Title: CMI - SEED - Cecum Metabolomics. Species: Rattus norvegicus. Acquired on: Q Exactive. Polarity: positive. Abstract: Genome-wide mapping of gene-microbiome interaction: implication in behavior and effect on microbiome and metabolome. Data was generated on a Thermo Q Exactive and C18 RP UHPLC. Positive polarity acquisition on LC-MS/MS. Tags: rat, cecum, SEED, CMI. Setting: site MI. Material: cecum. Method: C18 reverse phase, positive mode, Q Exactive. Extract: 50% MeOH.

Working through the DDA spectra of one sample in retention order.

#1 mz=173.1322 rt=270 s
173.1325 / 100 precursor, 131.0855 / 29 C10H11+ loss of C3H6, 145.1012 / 21 C11H13+ loss of C2H4, 158.1089 / 12 C12H14+•, 117.0699 / 10 C9H9+ loss of C4H8, 119.0853 / 4 C9H11+ loss of C4H6, 105.0696 / 3 C8H9+ loss of C5H8, 81.0700 / 3 C6H9+ loss of C7H8, 144.0931 / 2, 93.0700 / 2 C7H9+ loss of C6H8, 91.0543 / 2 C7H7+ loss of C6H10, 143.0855 / 2 C11H11+ loss of C2H6
Best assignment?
Ion formula C13H17+; adduct and structure open. Confidence 1.00.

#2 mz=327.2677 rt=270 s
327.2680 / 100 precursor, 309.2572 / 61 C23H33+ loss of H2O, 253.1944 / 31 C19H25+ loss of C4H10O, 161.1320 / 22 C12H17+ loss of C11H18O, 147.1165 / 22 C11H15+ loss of C12H20O, 95.0855 / 21 C7H11+, 159.1170 / 20 C12H15+ loss of C11H20O, 135.1167 / 18 C10H15+ loss of C13H20O, 213.1638 / 15 C16H21+ loss of C7H14O, 145.1013 / 14 C11H13+ loss of C12H22O, 149.1326 / 13 C11H17+ loss of C12H18O, 119.0857 / 12 C9H11+, 199.1484 / 12 C15H19+ loss of C8H16O, 202.0841 / 12, 81.0702 / 11 C6H9+, 310.2599 / 10, 121.1011 / 10 C9H13+, 93.0702 / 8 C7H9+, 109.1012 / 6 C8H13+, 107.0855 / 6 C8H11+, 133.1010 / 5 C10H13+ loss of C13H22O, 173.1328 / 5 C13H17+ loss of C10H18O, 131.0848 / 5 C10H11+ loss of C13H24O, 185.1327 / 5 C14H17+ loss of C9H18O, 105.0699 / 5 C8H9+, 309.2232 / 5, 175.1480 / 5 C13H19+ loss of C10H16O, 148.0728 / 5, 267.2100 / 4 C20H27+ loss of C3H8O, 215.1808 / 3, 85.0648 / 3 C5H9O+, 111.0805 / 3 C7H11O+, 201.1640 / 3 C15H21+ loss of C8H14O, 230.1974 / 3, 225.1628 / 3, 254.1989 / 3
Best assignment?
Ion formula C23H35O+; adduct and structure open. Likely class: Steroids and steroid derivatives. Confidence 0.99.
Ranked candidates: CC(=O)C(C)C1CCC2C3CC=C4CC(O)CCC4(C)C3CCC12C as [M+H-H2O]+ 0.08; C#CC(C)C1CCC2C3CC=C4CC(O)CCC4(C)C3CCC12C as [M+H]+ 0.07; something else 0.85

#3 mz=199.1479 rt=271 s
199.1481 / 100 precursor, 157.1012 / 21 C12H13+ loss of C3H6, 143.0855 / 19 C11H11+ loss of C4H8, 74.0967 / 11, 171.1170 / 7 C13H15+ loss of C2H4, 105.0697 / 4 C8H9+ loss of C7H10, 119.0856 / 4 C9H11+ loss of C6H8, 100.0757 / 4, 184.1247 / 4 C14H16+•, 131.0855 / 2 C10H11+ loss of C5H8, 142.0777 / 2, 91.0542 / 2 C7H7+ loss of C8H12, 81.0699 / 1 C6H9+ loss of C9H10, 93.0703 / 1 C7H9+ loss of C8H10, 129.0697 / 1 C10H9+ loss of C5H10, 164.0777 / 1, 145.1007 / 1 C11H13+ loss of C4H6, 170.1083 / 1, 117.9592 / 1, 174.1980 / 1
Annotation?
Ion formula C15H19+; adduct and structure open. Confidence 1.00.

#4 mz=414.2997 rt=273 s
414.3017 / 100 precursor, 76.0395 / 86 C2H6NO2+, 81.0700 / 80 C6H9+, 339.2676 / 65 C24H35O+ loss of C2H5NO2, 161.1323 / 55 C12H17+, 158.0817 / 54 C7H12NO3+, 147.1170 / 50 C11H15+, 159.1170 / 50 C12H15+, 107.0854 / 49 C8H11+, 215.1796 / 46 C16H23+ loss of C10H17NO3, 201.1634 / 46 C15H21+, 135.1166 / 42 C10H15+, 95.0855 / 41 C7H11+, 175.1477 / 41 C13H19+, 109.1012 / 39 C8H13+, 321.2580 / 37 C24H33+ loss of C2H7NO3, 133.1016 / 35 C10H13+, 121.1012 / 34 C9H13+, 145.1012 / 30 C11H13+, 173.1325 / 28 C13H17+, 119.0856 / 25 C9H11+, 185.1324 / 24 C14H17+, 105.0701 / 24 C8H9+, 93.0701 / 22 C7H9+, 177.1281 / 21 C12H17O+, 149.1331 / 21 C11H17+, 163.1121 / 15 C11H15O+, 373.2356 / 14, 189.1644 / 12 C14H21+, 157.1014 / 12, 203.1797 / 12 C15H23+, 151.1123 / 12, 211.1491 / 11 C16H19+, 227.1800 / 11 C17H23+ loss of C9H17NO3, 123.1170 / 11, 203.1444 / 10
Which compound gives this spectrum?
Putatively Glycoursodeoxycholic acid (C26H43NO5, [M+H-2H2O]+): CC(CCC(=O)NCC(=O)O)C1CCC2C3C(O)CC4CC(O)CCC4(C)C3CCC12C The isomer glycodeoxycholic acid (CC(CCC(=O)NCC(=O)O)C1CCC2C3CCC4CC(O)CCC4(C)C3CC(O)C12C) fits about as well. Belongs to Steroids and steroid derivatives.

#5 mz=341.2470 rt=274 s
341.2477 / 100 precursor, 159.1174 / 15 C12H15+ loss of C11H18O2, 171.1168 / 14 C13H15+ loss of C10H18O2, 281.2255 / 14 C21H29+ loss of C2H4O2, 323.2371 / 12 C23H31O+ loss of H2O, 93.0699 / 10 C7H9+, 213.1636 / 10 C16H21+ loss of C7H12O2, 199.1479 / 10 C15H19+ loss of C8H14O2, 305.2266 / 10 C23H29+ loss of 2 H2O, 161.1324 / 6 C12H17+ loss of C11H16O2, 185.1322 / 5 C14H17+ loss of C9H16O2, 213.1271 / 5 C15H17O+ loss of C8H16O, 107.0856 / 5 C8H11+, 133.1013 / 5 C10H13+, 119.0855 / 5 C9H11+, 95.0858 / 4 C7H11+, 279.2103 / 4 C21H27+ loss of C2H6O2, 79.0546 / 4 C6H7+, 145.1012 / 4 C11H13+ loss of C12H20O2, 157.1013 / 4 C12H13+ loss of C11H20O2, 173.1325 / 4 C13H17+ loss of C10H16O2, 147.1163 / 3 C11H15+ loss of C12H18O2, 135.1165 / 3 C10H15+, 81.0701 / 3 C6H9+, 167.1056 / 3, 231.1382 / 3 C15H19O2+ loss of C8H14, 227.1793 / 3 C17H23+ loss of C6H10O2, 109.1007 / 3 C8H13+, 201.1651 / 3, 225.1653 / 3, 105.0695 / 2 C8H9+, 67.0547 / 2 C5H7+, 242.2033 / 2 C18H26+•, 68.9896 / 2
Best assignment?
Likely formula C23H36O4 ([M+H-2H2O]+, ion C23H33O2+). Likely class: Steroids and steroid derivatives. Confidence 0.83.
Ranked candidates for C23H36O4 [M+H-2H2O]+: CC(CC(=O)O)C1CCC2C3C=CC4CC(O)CCC4(C)C3CC(O)C12C 0.08; CC(CC(=O)O)C1C=CC2C3C(O)CC4CC(O)CCC4(C)C3CCC12C (in silico) 0.03; something else 0.89

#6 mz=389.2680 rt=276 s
353.2477 / 100 C24H33O2+ loss of 2 H2O, 335.2361 / 72 C24H31O+ loss of 3 H2O, 371.2583 / 50 C24H35O3+ loss of H2O, 317.2258 / 32 C24H29+ loss of H8O4, 389.2669 / 27 precursor, 245.1538 / 23 C16H21O2+ loss of C8H16O2, 95.0856 / 19 C7H11+, 235.1478 / 18, 81.0701 / 16 C6H9+, 253.1587 / 16, 271.1674 / 13, 157.1004 / 13 C12H13+, 211.1486 / 9 C16H19+ loss of C8H18O4, 209.1324 / 9 C16H17+ loss of C8H20O4, 197.1326 / 9 C15H17+ loss of C9H20O4, 227.1441 / 9, 121.1014 / 8 C9H13+, 199.1482 / 8 C15H19+ loss of C9H18O4, 159.1172 / 8 C12H15+, 133.1014 / 8 C10H13+, 221.1333 / 8, 119.0856 / 8 C9H11+, 85.0651 / 8 C5H9O+, 354.2520 / 8, 183.1168 / 7 C14H15+, 336.2410 / 7, 145.1016 / 7 C11H13+, 185.1324 / 7 C14H17+, 147.1169 / 6 C11H15+, 311.1982 / 5, 237.1639 / 5, 223.1483 / 5, 105.0701 / 5 C8H9+, 143.0854 / 5 C11H11+, 171.1172 / 5 C13H15+, 107.0855 / 5 C8H11+
Annotation?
Ion formula C24H37O4+; adduct and structure open. Likely class: Steroids and steroid derivatives. Confidence 1.00.

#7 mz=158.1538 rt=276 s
158.1540 / 100 precursor, 102.0914 / 42 C5H12NO+ loss of C4H8, 57.0704 / 11 C4H9+ loss of C5H11NO, 131.0853 / 2, 117.9594 / 2
What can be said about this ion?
Likely formula C9H19NO ([M+H]+, ion C9H20NO+). Confidence 0.98.

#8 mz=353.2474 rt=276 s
353.2480 / 100 precursor, 335.2370 / 43 C24H31O+ loss of H2O, 271.1687 / 41 C18H23O2+ loss of C6H10, 235.1481 / 38 C18H19+ loss of C6H14O2, 253.1587 / 30 C18H21O+ loss of C6H12O, 317.2261 / 24 C24H29+ loss of 2 H2O, 297.1848 / 20 C20H25O2+ loss of C4H8, 143.0854 / 19 C11H11+, 225.1639 / 14 C17H21+ loss of C7H12O2, 245.1535 / 14 C16H21O2+ loss of C8H12, 285.1846 / 13 C19H25O2+ loss of C5H8, 157.1011 / 11 C12H13+ loss of C12H20O2, 209.1327 / 11 C16H17+ loss of C8H16O2, 83.0856 / 9 C6H11+, 183.1171 / 8 C14H15+ loss of C10H18O2, 95.0856 / 8 C7H11+, 169.1009 / 8 C13H13+ loss of C11H20O2, 227.1422 / 8 C16H19O+ loss of C8H14O, 197.1326 / 8 C15H17+ loss of C9H16O2, 199.1483 / 8 C15H19+ loss of C9H14O2, 145.1012 / 7 C11H13+, 243.1381 / 7 C16H19O2+ loss of C8H14, 171.1169 / 7 C13H15+ loss of C11H18O2, 307.2408 / 7, 81.0701 / 6 C6H9+, 336.2411 / 6, 249.1639 / 5 C19H21+ loss of C5H12O2, 211.1481 / 5 C16H19+ loss of C8H14O2, 121.1010 / 5 C9H13+, 193.1016 / 5 C15H13+ loss of C9H20O2, 272.1730 / 5, 159.1164 / 5 C12H15+ loss of C12H18O2, 123.0806 / 5 C8H11O+, 261.1636 / 5, 185.1329 / 5 C14H17+ loss of C10H16O2, 236.1522 / 5
What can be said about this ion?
Ion formula C24H33O2+; adduct and structure open. Likely class: Steroids and steroid derivatives. Confidence 0.99.

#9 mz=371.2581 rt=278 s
371.2588 / 100 precursor, 353.2482 / 80 C24H33O2+ loss of H2O, 335.2372 / 51 C24H31O+ loss of 2 H2O, 133.1012 / 18 C10H13+, 105.0699 / 17 C8H9+, 95.0856 / 17 C7H11+, 197.1325 / 16 C15H17+ loss of C9H18O3, 81.0700 / 10 C6H9+, 159.1170 / 10 C12H15+, 145.1014 / 9 C11H13+, 354.2527 / 9, 119.0855 / 9 C9H11+, 243.1385 / 9 C16H19O2+ loss of C8H16O, 107.0856 / 9 C8H11+, 253.1949 / 9 C19H25+ loss of C5H10O3, 227.1432 / 8 C16H19O+ loss of C8H16O2, 209.1331 / 8 C16H17+ loss of C8H18O3, 93.0700 / 7 C7H9+, 243.1754 / 7 C17H23O+ loss of C7H12O2, 317.2266 / 7 C24H29+ loss of 3 H2O, 147.1174 / 7 C11H15+, 225.1644 / 7 C17H21+ loss of C7H14O3, 157.1016 / 6 C12H13+, 173.1318 / 6 C13H17+ loss of C11H18O3, 109.1012 / 6 C8H13+, 299.1976 / 6, 336.2400 / 6, 307.2417 / 6 C23H31+ loss of CH2O2 + H2O, 211.1484 / 5 C16H19+ loss of C8H16O3, 213.1627 / 5, 175.1125 / 5 C12H15O+ loss of C12H20O2, 251.1796 / 5 C19H23+ loss of C5H12O3, 69.0703 / 5 C5H9+, 135.1171 / 5 C10H15+, 169.1006 / 5 C13H13+, 239.1786 / 4 C18H23+ loss of C6H12O3
Identity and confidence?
Ion formula C24H35O3+; adduct and structure open. Likely class: Steroids and steroid derivatives. Confidence 1.00.

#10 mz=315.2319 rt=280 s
315.2316 / 100 precursor, 297.2206 / 36 C21H29O+ loss of H2O, 227.1416 / 12, 187.1117 / 9 C13H15O+ loss of C8H16O, 147.1163 / 9 C11H15+ loss of C10H16O2, 109.1010 / 9 C8H13+, 105.0701 / 8 C8H9+, 107.0861 / 6 C8H11+, 251.0944 / 6, 161.1318 / 6 C12H17+ loss of C9H14O2, 279.2101 / 6 C21H27+ loss of 2 H2O, 93.0696 / 6 C7H9+, 145.1022 / 5, 90.9146 / 5
Which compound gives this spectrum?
Ion formula C21H31O2+; adduct and structure open. Likely class: Steroids and steroid derivatives. Confidence 1.00.
Ranked candidates: Alfaxalone, CC(=O)C1CCC2C3CCC4CC(O)CCC4(C)C3C(=O)CC12C as [M+H-H2O]+ 0.44; oxymetholone, CC12CC(=CO)C(=O)CC1CCC1C2CCC2(C)C1CCC2(C)O as [M+H-H2O]+ 0.10; 16-Dehydropregnenolone, CC(=O)C1=CCC2C3CC=C4CC(O)CCC4(C)C3CCC12C as [M+H]+ 0.04; CCC1CCC2C3C(=O)CC4CC(O)CCC4(C)C3C(=O)CC12C as [M+H-H2O]+ 0.03; something else 0.39

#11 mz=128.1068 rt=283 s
128.1069 / 100 precursor, 70.0655 / 25 C4H8N+ loss of C3H6O, 69.0702 / 9 C5H9+ loss of C2H5NO, 55.9349 / 5, 55.0548 / 3 C4H7+ loss of C3H7NO, 122.0192 / 2, 82.0651 / 1 C5H8N+ loss of C2H6O, 86.9559 / 1, 73.0084 / 1, 120.9141 / 1
Identity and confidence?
Ion formula C7H14NO+; adduct and structure open. Confidence 0.99.

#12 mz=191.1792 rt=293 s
191.1794 / 100 precursor, 121.1012 / 69 C9H13+ loss of C5H10, 95.0854 / 55 C7H11+ loss of C7H12, 135.1168 / 46 C10H15+ loss of C4H8, 107.0855 / 38 C8H11+ loss of C6H12, 148.1121 / 31, 109.1016 / 22 C8H13+ loss of C6H10, 93.0703 / 18 C7H9+ loss of C7H14, 69.0704 / 14 C5H9+ loss of C9H14, 97.1014 / 9 C7H13+ loss of C7H10, 149.1325 / 8 C11H17+ loss of C3H6, 105.0703 / 8 C8H9+ loss of C6H14, 57.0705 / 7 C4H9+ loss of C10H14, 81.0702 / 7 C6H9+ loss of C8H14, 173.1330 / 6, 83.0859 / 5 C6H11+ loss of C8H12, 133.0657 / 5, 119.0858 / 4 C9H11+ loss of C5H12, 145.1013 / 4, 131.9184 / 3, 55.0547 / 3 C4H7+ loss of C10H16, 108.8545 / 3, 55.9938 / 3, 69.9715 / 3
Best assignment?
Ion formula C14H23+; adduct and structure open. Confidence 1.00.

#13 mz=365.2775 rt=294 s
365.2775 / 100 precursor, 126.0527 / 66 C4H9NNaO2+, 307.2711 / 61 C17H36N2NaO+ loss of C2H2O2, 262.2141 / 55 C15H29NNaO+ loss of C4H9NO2, 240.2322 / 39 C15H30NO+ loss of C4H8NNaO2, 241.2330 / 5, 308.2740 / 5, 206.1793 / 4, 359.7158 / 4, 232.2093 / 4, 218.1259 / 4, 109.9877 / 3
What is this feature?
[M+Na]+ of C19H38N2O3: Lauramidopropyl betaine, CCCCCCCCCCCC(=O)NCCC[N+](C)(C)CC(=O)[O-], or an isomer much like it. Likely class: Carboxylic acids and derivatives. Confidence 0.93.
Ranked candidates for C19H38N2O3 [M+Na]+: Lauramidopropyl betaine, CCCCCCCCCCCC(=O)NCCC[N+](C)(C)CC(=O)[O-] 0.93; something else 0.07

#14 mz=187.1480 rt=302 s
187.1478 / 100 precursor, 145.1012 / 74 C11H13+ loss of C3H6, 88.0217 / 44, 159.1171 / 15 C12H15+ loss of C2H4, 163.1720 / 8, 77.9087 / 8, 65.9926 / 6
Annotation?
Ion formula C14H19+; adduct and structure open. Confidence 1.00.

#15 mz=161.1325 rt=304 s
161.1326 / 100 precursor, 119.0857 / 55 C9H11+ loss of C3H6, 105.0700 / 46 C8H9+ loss of C4H8, 133.1012 / 30 C10H13+ loss of C2H4, 91.0543 / 17 C7H7+ loss of C5H10, 81.0701 / 15 C6H9+ loss of C6H8, 93.0700 / 15 C7H9+ loss of C5H8, 67.0545 / 8 C5H7+ loss of C7H10, 95.0856 / 7 C7H11+ loss of C5H6, 69.0701 / 6 C5H9+ loss of C7H8, 79.0543 / 3 C6H7+ loss of C6H10, 138.0342 / 2, 120.0888 / 2
What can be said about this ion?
Ion formula C12H17+; adduct and structure open. Confidence 0.99.

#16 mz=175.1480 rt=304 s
175.1483 / 100 precursor, 119.0856 / 35 C9H11+ loss of C4H8, 133.1013 / 27 C10H13+ loss of C3H6, 147.1169 / 22 C11H15+ loss of C2H4, 93.0699 / 18 C7H9+ loss of C6H10, 81.0700 / 18 C6H9+ loss of C7H10, 105.0701 / 16 C8H9+ loss of C5H10, 95.0854 / 12 C7H11+ loss of C6H8, 107.0855 / 11 C8H11+ loss of C5H8, 91.0542 / 10 C7H7+ loss of C6H12, 151.9386 / 6, 79.0544 / 2 C6H7+ loss of C7H12, 69.0703 / 2 C5H9+ loss of C8H10, 133.9273 / 2, 131.0855 / 2 C10H11+ loss of C3H8, 132.0804 / 2, 157.1013 / 2, 83.0856 / 1 C6H11+ loss of C7H8
Annotation?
Ion formula C13H19+; adduct and structure open. Confidence 1.00.

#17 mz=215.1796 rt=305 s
215.1797 / 100 precursor, 159.1171 / 17 C12H15+ loss of C4H8, 133.1012 / 16 C10H13+ loss of C6H10, 119.0857 / 12 C9H11+ loss of C7H12, 145.1014 / 12 C11H13+ loss of C5H10, 107.0857 / 11 C8H11+ loss of C8H12, 105.0701 / 10 C8H9+ loss of C8H14, 121.1012 / 10 C9H13+ loss of C7H10, 81.0701 / 8 C6H9+ loss of C10H14, 173.1331 / 7 C13H17+ loss of C3H6, 95.0858 / 6 C7H11+ loss of C9H12, 93.0698 / 6 C7H9+ loss of C9H14, 131.0854 / 6 C10H11+ loss of C6H12, 135.1166 / 4 C10H15+ loss of C6H8, 147.1169 / 4 C11H15+ loss of C5H8, 91.0543 / 4 C7H7+ loss of C9H16, 157.0264 / 4, 187.1482 / 3 C14H19+ loss of C2H4, 151.9387 / 2, 109.1014 / 2 C8H13+ loss of C8H10, 79.0546 / 1 C6H7+ loss of C10H16, 133.9272 / 1, 197.1336 / 1, 117.0697 / 1 C9H9+ loss of C7H14, 171.1165 / 1 C13H15+ loss of C3H8, 83.0857 / 1 C6H11+ loss of C10H12, 123.1167 / 1 C9H15+ loss of C7H8
What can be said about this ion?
Ion formula C16H23+; adduct and structure open. Confidence 1.00.

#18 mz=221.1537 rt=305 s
161.1326 / 100 C12H17+ loss of C2H4O2, 221.1536 / 45 precursor, 107.0855 / 40 C8H11+ loss of C6H10O2, 203.1431 / 28 C14H19O+ loss of H2O, 185.1325 / 20 C14H17+ loss of 2 H2O, 119.0855 / 18 C9H11+ loss of C5H10O2, 81.0700 / 17 C6H9+ loss of C8H12O2, 159.1169 / 16 C12H15+ loss of C2H6O2, 93.0699 / 16 C7H9+ loss of C7H12O2, 105.0699 / 16 C8H9+ loss of C6H12O2, 175.1483 / 11 C13H19+ loss of CH2O2, 133.1012 / 10 C10H13+ loss of C4H8O2, 95.0856 / 10 C7H11+ loss of C7H10O2, 85.0650 / 8 C5H9O+ loss of C9H12O, 165.0910 / 8 C10H13O2+ loss of C4H8, 143.0856 / 7 C11H11+ loss of C3H10O2, 121.1013 / 7 C9H13+ loss of C5H8O2, 79.0544 / 6 C6H7+ loss of C8H14O2, 162.1362 / 6, 161.0967 / 6 C11H13O+ loss of C3H8O, 127.0754 / 6 C7H11O2+ loss of C7H10, 69.0702 / 5 C5H9+ loss of C9H12O2, 147.0804 / 5 C10H11O+ loss of C4H10O, 109.0649 / 5 C7H9O+ loss of C7H12O, 175.1123 / 4 C12H15O+ loss of C2H6O
What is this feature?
Ion formula C14H21O2+; adduct and structure open. Confidence 1.00.
